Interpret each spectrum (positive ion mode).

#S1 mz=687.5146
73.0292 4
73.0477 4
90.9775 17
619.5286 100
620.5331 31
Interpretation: Unknown. Observed at 865 s.

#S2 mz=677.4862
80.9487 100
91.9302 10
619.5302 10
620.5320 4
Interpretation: Unassigned. Observed at 866 s.

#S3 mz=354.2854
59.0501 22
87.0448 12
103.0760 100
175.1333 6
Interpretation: Ion C17H40NO6+, likely [M+NH4]+ of C17H36O6; structure open. Class: Organooxygen compounds. Observed at 865 s.
Assigned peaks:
  175.1333 C9H19O3+
  103.0760 C5H11O2+
  87.0448 C4H7O2+
  59.0501 C3H7O+
Candidates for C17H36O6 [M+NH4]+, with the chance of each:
  CCCCOCCOCCOCOCCOCCOCCCC, p=42%
  not listed, p=58%

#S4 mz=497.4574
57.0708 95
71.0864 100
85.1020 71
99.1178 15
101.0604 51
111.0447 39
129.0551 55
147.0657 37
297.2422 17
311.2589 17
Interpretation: Composition C31H61O4+; not identified further. Observed at 864 s.
Assigned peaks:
  311.2589 C19H35O3+
  297.2422 C18H33O3+
  147.0657 C6H11O4+
  129.0551 C6H9O3+
  111.0447 C6H7O2+
  101.0604 C5H9O2+
  99.1178 C7H15+
  85.1020 C6H13+
  71.0864 C5H11+
  57.0708 C4H9+

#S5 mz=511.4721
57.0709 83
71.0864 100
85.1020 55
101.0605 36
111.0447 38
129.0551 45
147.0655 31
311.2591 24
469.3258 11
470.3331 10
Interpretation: Composition C32H63O4+; not identified further. Observed at 870 s.
Assigned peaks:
  311.2591 C19H35O3+
  147.0655 C6H11O4+
  129.0551 C6H9O3+
  111.0447 C6H7O2+
  101.0605 C5H9O2+
  85.1020 C6H13+
  71.0864 C5H11+
  57.0709 C4H9+

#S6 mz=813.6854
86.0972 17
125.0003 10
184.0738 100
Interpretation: Level 3: SM 42:2;O2 | C47H93N2O6P | [M+H]+. Only the total of carbons and double bonds is known. Observed at 865 s.
Assigned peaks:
  184.0738 C5H15NO4P+
  125.0003 C2H6O4P+
  86.0972 C5H12N+

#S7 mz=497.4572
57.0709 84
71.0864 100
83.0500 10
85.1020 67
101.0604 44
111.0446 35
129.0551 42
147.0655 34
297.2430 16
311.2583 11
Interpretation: Composition C31H61O4+; not identified further. Observed at 854 s.
Assigned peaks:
  311.2583 C19H35O3+
  297.2430 C18H33O3+
  147.0655 C6H11O4+
  129.0551 C6H9O3+
  111.0446 C6H7O2+
  101.0604 C5H9O2+
  85.1020 C6H13+
  83.0500 C5H7O+
  71.0864 C5H11+
  57.0709 C4H9+

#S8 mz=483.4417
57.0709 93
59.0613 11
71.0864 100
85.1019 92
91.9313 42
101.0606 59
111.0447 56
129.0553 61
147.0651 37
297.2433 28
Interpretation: Ion C30H59O4+, likely [M+H]+ of C30H58O4; structure open. Observed at 863 s.
Assigned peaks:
  297.2433 C18H33O3+
  147.0651 C6H11O4+
  129.0553 C6H9O3+
  111.0447 C6H7O2+
  101.0606 C5H9O2+
  85.1019 C6H13+
  71.0864 C5H11+
  57.0709 C4H9+
Candidates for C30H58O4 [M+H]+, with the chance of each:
  bis(10-methylundecyl) hexanedioate, CC(C)CCCCCCCCCOC(=O)CCCCC(=O)OCCCCCCCCCC(C)C, p=24%
  didodecyl hexanedioate, CCCCCCCCCCCCOC(=O)CCCCC(=O)OCCCCCCCCCCCC, p=9%
  bis(2-ethyldecyl) hexanedioate, CCCCCCCCC(CC)COC(=O)CCCCC(=O)OCC(CC)CCCCCCCC, p=5%
  bis(2-butyloctyl) hexanedioate, CCCCCCC(CCCC)COC(=O)CCCCC(=O)OCC(CCCC)CCCCCC, p=4%
  not listed, p=58%

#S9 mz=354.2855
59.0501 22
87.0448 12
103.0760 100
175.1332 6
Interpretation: Ion C17H40NO6+, likely [M+NH4]+ of C17H36O6; structure open. Observed at 856 s.
Assigned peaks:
  175.1332 C9H19O3+
  103.0760 C5H11O2+
  87.0448 C4H7O2+
  59.0501 C3H7O+
Candidates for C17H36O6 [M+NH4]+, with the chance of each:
  CCCCOCCOCCOCOCCOCCOCCCC, p=42%
  not listed, p=58%

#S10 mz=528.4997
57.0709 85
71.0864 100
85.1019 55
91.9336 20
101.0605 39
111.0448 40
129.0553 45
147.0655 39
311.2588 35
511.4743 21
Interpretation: Composition C32H66NO4+; not identified further. Observed at 858 s.
Assigned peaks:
  511.4743 C32H63O4+ (loss of NH3)
  147.0655 C6H11O4+
  129.0553 C6H9O3+
  111.0448 C6H7O2+
  101.0605 C5H9O2+
  85.1019 C6H13+
  71.0864 C5H11+
  57.0709 C4H9+

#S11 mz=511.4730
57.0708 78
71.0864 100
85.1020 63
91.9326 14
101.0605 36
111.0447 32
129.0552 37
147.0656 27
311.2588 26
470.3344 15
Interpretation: Composition C32H63O4+; not identified further. Observed at 861 s.
Assigned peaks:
  311.2588 C19H35O3+
  147.0656 C6H11O4+
  129.0552 C6H9O3+
  111.0447 C6H7O2+
  101.0605 C5H9O2+
  85.1020 C6H13+
  71.0864 C5H11+
  57.0708 C4H9+

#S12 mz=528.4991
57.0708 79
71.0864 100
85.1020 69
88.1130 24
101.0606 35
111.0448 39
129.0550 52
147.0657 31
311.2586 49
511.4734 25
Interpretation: Composition C32H66NO4+; not identified further. Observed at 869 s.
Assigned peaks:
  511.4734 C32H63O4+ (loss of NH3)
  147.0657 C6H11O4+
  129.0550 C6H9O3+
  111.0448 C6H7O2+
  101.0606 C5H9O2+
  85.1020 C6H13+
  71.0864 C5H11+
  57.0708 C4H9+

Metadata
Organism or sample type: Homo sapiens
Mass spectrometer: Q-Exactive
Study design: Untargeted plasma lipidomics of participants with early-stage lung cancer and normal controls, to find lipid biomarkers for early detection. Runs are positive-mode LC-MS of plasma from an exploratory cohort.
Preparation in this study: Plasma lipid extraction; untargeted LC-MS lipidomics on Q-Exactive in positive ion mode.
This injection: method: positive mode LC-MS, Q-Exactive; material: plasma; clinical group: early-stage lung cancer
Project: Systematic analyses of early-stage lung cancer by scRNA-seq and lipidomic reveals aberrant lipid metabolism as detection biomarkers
